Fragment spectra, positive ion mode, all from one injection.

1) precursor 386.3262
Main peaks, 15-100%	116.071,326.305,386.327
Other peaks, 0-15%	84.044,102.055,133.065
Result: Ion formula C22H44NO4+; adduct and structure open. Eluted at 5.2 min.
Assigned peaks: 116.071 = C5H10NO2+ | 326.305 = C20H40NO2+ loss of C2H4O2 | 386.327 = precursor

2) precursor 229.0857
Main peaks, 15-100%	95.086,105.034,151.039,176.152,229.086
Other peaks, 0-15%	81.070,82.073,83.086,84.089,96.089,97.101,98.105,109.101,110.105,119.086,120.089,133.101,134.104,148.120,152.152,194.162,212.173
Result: Ion C14H13O3+, likely [M+H]+ of C14H12O3; structure open. Eluted at 3.8 min.
Assigned peaks: 81.070 = C6H9+ | 105.034 = C7H5O+ | 151.039 = C8H7O3+ loss of C6H6 | 229.086 = precursor
Possible structures for C14H12O3 [M+H]+ (probability): 0.17 oxybenzone, COc1ccc(C(=O)c2ccccc2)c(O)c1 | 0.83 not listed

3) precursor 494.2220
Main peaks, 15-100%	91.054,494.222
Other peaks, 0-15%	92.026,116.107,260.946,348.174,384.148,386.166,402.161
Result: Precursor ion composition C21H36NO12+; no structure assigned. Eluted at 4.4 min.
Assigned peaks: 91.054 = C7H7+ | 384.148 = C14H26NO11+ | 386.166 = C14H28NO11+ | 402.161 = C14H28NO12+ loss of C7H8 | 494.222 = precursor

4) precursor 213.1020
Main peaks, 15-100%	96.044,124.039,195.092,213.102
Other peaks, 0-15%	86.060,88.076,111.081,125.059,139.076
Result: Ion C13H13N2O+, likely [M+H]+ of C13H12N2O; structure open. Eluted at 4.0 min.
Assigned peaks: 96.044 = C5H6NO+ | 195.092 = C13H11N2+ loss of H2O | 213.102 = precursor

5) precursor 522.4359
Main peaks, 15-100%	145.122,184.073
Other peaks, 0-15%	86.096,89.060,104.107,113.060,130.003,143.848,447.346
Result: Ion C28H60NO7+, likely [M+NH4]+ of C28H56O7; structure open. Eluted at 6.1 min.
Assigned peaks: 113.060 = C6H9O2+ | 145.122 = C8H17O2+ | 184.073 = C9H12O4+•

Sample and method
Sample origin: Homo sapiens
Instrument: Q Exactive
Extract: methanol-water (1:1)
Clinical group: no disease reported
Material: tooth powder
Method: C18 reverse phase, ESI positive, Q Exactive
Data set: phase2 1000 teeth
Repository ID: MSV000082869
